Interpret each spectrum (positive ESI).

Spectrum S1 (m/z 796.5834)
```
184.074 / 100 C5H15NO4P+,
578.520 / 5,
579.525 / 12
```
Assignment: Level 4: C45H83NO8P+.

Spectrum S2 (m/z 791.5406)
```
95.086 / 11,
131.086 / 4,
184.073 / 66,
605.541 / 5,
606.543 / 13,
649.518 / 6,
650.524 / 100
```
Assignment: Not annotated.

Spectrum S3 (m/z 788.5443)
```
184.074 / 9,
265.253 / 9 C18H33O+,
603.536 / 100 C39H71O4+
```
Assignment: Fragments are those of a phosphatidylserine. Mass fits PS 36:2, C42H78NO10P, as [M+H]+.

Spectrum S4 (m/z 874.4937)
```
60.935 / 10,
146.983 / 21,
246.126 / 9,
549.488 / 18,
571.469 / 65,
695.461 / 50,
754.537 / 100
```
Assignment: No confident match or formula.

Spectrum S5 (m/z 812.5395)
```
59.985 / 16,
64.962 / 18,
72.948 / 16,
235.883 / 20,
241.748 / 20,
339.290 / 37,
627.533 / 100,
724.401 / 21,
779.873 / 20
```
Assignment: Unknown.

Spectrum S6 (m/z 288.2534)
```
88.076 / 50 C4H10NO+,
106.086 / 100 C4H12NO2+,
227.200 / 21 C14H27O2+ (loss of C2H7NO),
288.254 / 31 precursor
```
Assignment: Lauryl diethanolamide, CCCCCCCCCCCC(=O)N(CCO)CCO or a close isomer (C16H33NO3, [M+H]+). Likely class: Fatty Acyls. Estimated probability 0.99.
Structure candidates for C16H33NO3 [M+H]+, most likely first: Lauryl diethanolamide, CCCCCCCCCCCC(=O)N(CCO)CCO: 0.16; something else: 0.84

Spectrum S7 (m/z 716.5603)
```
184.074 / 100 C5H15NO4P+
```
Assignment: C40H79NO7P+; most likely C40H78NO7P as [M+H]+. No structure assigned. Likely class: Glycerophospholipids. Estimated probability 0.95.

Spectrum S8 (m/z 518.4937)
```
250.255 / 4,
262.253 / 100 C18H32N+,
264.268 / 20 C18H34N+,
280.264 / 5 C18H34NO+
```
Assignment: C34H64NO2+; most likely C34H65NO3 as [M+H-H2O]+. No structure assigned. Likely class: Sphingolipids. Estimated probability 0.99.

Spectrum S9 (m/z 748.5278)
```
67.055 / 6 C5H7+,
81.070 / 9 C6H9+,
83.086 / 5 C6H11+,
93.070 / 9 C7H9+,
95.086 / 9 C7H11+,
107.086 / 9 C8H11+,
119.085 / 7 C9H11+,
121.101 / 6 C9H13+,
131.085 / 7 C10H11+,
133.102 / 6 C10H13+,
145.101 / 6 C11H13+,
184.074 / 40 C5H15NO4P+,
359.258 / 100 C23H35O3+,
390.277 / 57 C20H41NO4P+
```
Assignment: Composition C43H75NO7P+; not identified further. Estimated probability 0.96.

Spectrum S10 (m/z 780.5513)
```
86.097 / 26 C5H12N+,
146.982 / 100 C2H5NaO4P+,
184.074 / 15,
575.503 / 33,
597.487 / 90,
721.480 / 42 C39H71NaO8P+ (loss of C3H9N),
780.553 / 39 precursor
```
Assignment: C42H80NNaO8P+; most likely C42H80NO8P as [M+Na]+. No structure assigned. Likely class: Glycerophospholipids. Estimated probability 0.98.

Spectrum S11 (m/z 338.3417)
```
69.070 / 12 C5H9+,
71.086 / 13 C5H11+,
83.086 / 24 C6H11+,
95.086 / 12 C7H11+,
97.101 / 23 C7H13+,
109.101 / 14 C8H13+,
111.117 / 14 C8H15+,
114.091 / 14 C6H12NO+,
125.132 / 13 C9H17+,
135.117 / 13 C10H15+,
149.133 / 13 C11H17+,
303.305 / 32 C22H39+ (loss of H2O + NH3),
321.316 / 39 C22H41O+ (loss of NH3),
338.342 / 100 precursor
```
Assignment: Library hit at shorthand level: FA 22:1 amide | C22H43NO | [M+H]+. Double-bond position and branching are not determined. (fatty acid amide).

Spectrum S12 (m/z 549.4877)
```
57.070 / 12 C4H9+,
64.993 / 8,
69.070 / 12 C5H9+,
71.086 / 9 C5H11+,
81.070 / 15 C6H9+,
83.086 / 9 C6H11+,
95.086 / 17 C7H11+,
97.101 / 10 C7H13+,
109.101 / 14 C8H13+,
123.117 / 12 C9H15+,
469.313 / 10,
472.003 / 11,
549.489 / 100 precursor
```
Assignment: C35H65O4+; most likely C35H66O5 as [M+H-H2O]+. No structure assigned. Likely class: Glycerolipids. Estimated probability 0.93.

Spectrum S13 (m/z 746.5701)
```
184.074 / 100 C5H15NO4P+
```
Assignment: C41H81NO8P+; most likely C41H80NO8P as [M+H]+. No structure assigned. Likely class: Glycerophospholipids. Estimated probability 1.00.

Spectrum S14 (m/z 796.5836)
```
162.956 / 8,
184.074 / 100 C5H15NO4P+
```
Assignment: The ion is best explained as C45H83NO8P+.

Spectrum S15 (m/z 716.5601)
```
184.074 / 100 C5H15NO4P+,
575.504 / 47 C37H67O4+
```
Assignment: Lipid: PC O-32:2 (C40H78NO7P, [M+H]+).

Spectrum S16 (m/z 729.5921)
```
184.074 / 100 C5H15NO4P+
```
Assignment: Lipid SM 36:2;O2 (C41H81N2O6P, [M+H]+); chains and positions are not fixed. Estimated probability 1.00.

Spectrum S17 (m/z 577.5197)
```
57.070 / 14 C4H9+,
67.055 / 9 C5H7+,
69.070 / 9 C5H9+,
71.086 / 15 C5H11+,
81.070 / 17 C6H9+,
83.086 / 15 C6H11+,
85.101 / 11 C6H13+,
95.086 / 26 C7H11+,
97.101 / 12 C7H13+,
109.101 / 16 C8H13+,
111.117 / 8 C8H15+,
123.117 / 8 C9H15+,
239.237 / 10 C16H31O+,
577.520 / 100 precursor
```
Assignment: Composition C37H69O4+; not identified further. Likely class: Glycerolipids. Estimated probability 1.00.

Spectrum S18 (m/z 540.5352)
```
74.094 / 2,
87.974 / 3,
110.977 / 2,
125.916 / 3,
154.183 / 3,
256.263 / 19 C16H34NO+,
283.263 / 4 C18H35O2+,
284.295 / 6 C18H38NO+,
286.205 / 3,
311.295 / 12 C20H39O2+,
494.737 / 3,
540.536 / 100 precursor
```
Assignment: Composition C34H70NO3+; not identified further. Estimated probability 0.99.

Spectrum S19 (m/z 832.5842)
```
184.074 / 100 C5H15NO4P+
```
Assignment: phosphatidylcholine; PC 40:7; C48H82NO8P; [M+H]+.

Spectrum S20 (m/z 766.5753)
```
184.074 / 100 C5H15NO4P+,
625.519 / 20
```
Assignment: [M+H]+ of PC O-36:5, C44H80NO7P (rule-based lipid annotation). Sum composition; the individual chains are not resolved.

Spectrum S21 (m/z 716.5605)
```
184.074 / 100 C5H15NO4P+
```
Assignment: Lipid PC O-32:2 (C40H78NO7P, [M+H]+); chains and positions are not fixed. Estimated probability 0.91.

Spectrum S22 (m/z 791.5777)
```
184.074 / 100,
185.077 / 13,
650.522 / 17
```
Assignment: Unknown.

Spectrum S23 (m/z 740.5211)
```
95.086 / 5 C7H11+,
163.149 / 6 C12H19+,
184.074 / 100 C5H15NO4P+,
339.289 / 16 C21H39O3+,
545.126 / 4,
599.504 / 98 C39H67O4+
```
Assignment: Composition C41H75NO8P+; not identified further. Estimated probability 1.00.

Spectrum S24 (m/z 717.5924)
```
184.074 / 100 C5H15NO4P+
```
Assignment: SM 35:1;O2, C40H81N2O6P, [M+H]+; sphingomyelin by its class-specific fragments. Sum composition; the individual chains are not resolved.

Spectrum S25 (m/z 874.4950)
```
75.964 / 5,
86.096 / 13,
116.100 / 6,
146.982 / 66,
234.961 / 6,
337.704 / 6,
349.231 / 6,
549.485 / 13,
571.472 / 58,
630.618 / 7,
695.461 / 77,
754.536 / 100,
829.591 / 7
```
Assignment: Unknown.

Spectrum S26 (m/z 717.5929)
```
184.074 / 100 C5H15NO4P+
```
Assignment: C40H82N2O6P+; most likely C40H81N2O6P as [M+H]+. No structure assigned. Likely class: Sphingolipids. Estimated probability 0.94.

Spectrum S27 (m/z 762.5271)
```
95.086 / 5 C7H11+,
97.102 / 4 C7H13+,
109.101 / 4 C8H13+,
121.101 / 4 C9H13+,
184.074 / 28,
185.077 / 10,
186.078 / 14,
324.255 / 4 C19H34NO3+,
341.305 / 20 C21H41O3+,
577.520 / 100 C37H69O4+
```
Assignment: Lipid: PS 34:1 (C40H76NO10P, [M+H]+).

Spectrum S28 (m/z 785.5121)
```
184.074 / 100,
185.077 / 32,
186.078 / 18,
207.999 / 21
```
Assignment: No confident match or formula.

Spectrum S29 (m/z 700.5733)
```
252.269 / 8 C17H34N+,
264.269 / 100 C18H34N+,
282.280 / 7 C18H36NO+,
502.497 / 8,
520.509 / 18 C34H66NO2+,
682.557 / 8
```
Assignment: Lipid: HexCer 18:1;O2/16:0 (C40H77NO8, [M+H]+).

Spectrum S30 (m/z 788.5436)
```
81.070 / 5 C6H9+,
83.086 / 4 C6H11+,
95.086 / 5 C7H11+,
135.116 / 4 C10H15+,
265.252 / 9 C18H33O+,
339.292 / 5,
603.536 / 100 C39H71O4+
```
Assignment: phosphatidylserine; PS 36:2; C42H78NO10P; [M+H]+.

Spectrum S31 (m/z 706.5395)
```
184.074 / 100 C5H15NO4P+,
185.077 / 10
```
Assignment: C38H77NO8P+; most likely C38H76NO8P as [M+H]+. No structure assigned. Likely class: Glycerophospholipids. Estimated probability 0.97.

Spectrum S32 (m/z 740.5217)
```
81.070 / 6 C6H9+,
95.086 / 6 C7H11+,
184.074 / 47 C5H15NO4P+,
311.258 / 35 C19H35O3+,
339.289 / 16 C21H39O3+,
599.505 / 100 C39H67O4+
```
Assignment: Composition C41H75NO8P+; not identified further. Estimated probability 1.00.

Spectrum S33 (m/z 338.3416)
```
57.070 / 15 C4H9+,
69.070 / 11 C5H9+,
83.086 / 21 C6H11+,
95.086 / 12 C7H11+,
97.102 / 24 C7H13+,
100.076 / 12 C5H10NO+,
109.101 / 13 C8H13+,
111.117 / 15 C8H15+,
114.092 / 11 C6H12NO+,
135.117 / 17 C10H15+,
149.133 / 14 C11H17+,
303.305 / 28 C22H39+ (loss of H2O + NH3),
321.316 / 40 C22H41O+ (loss of NH3),
338.342 / 100 precursor
```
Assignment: [M+H]+ of FA 22:1 amide, C22H43NO; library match, given at the level the spectrum supports. Class: fatty acid amide.

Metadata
Species: Homo sapiens
Acquired on: Thermo Q Exactive Orbitrap
Extract: butanol-methanol (1:1)
Strain: LNCaP AI
Material: LNCaP AI cells
Method: positive polarity, reversed-phase C18
This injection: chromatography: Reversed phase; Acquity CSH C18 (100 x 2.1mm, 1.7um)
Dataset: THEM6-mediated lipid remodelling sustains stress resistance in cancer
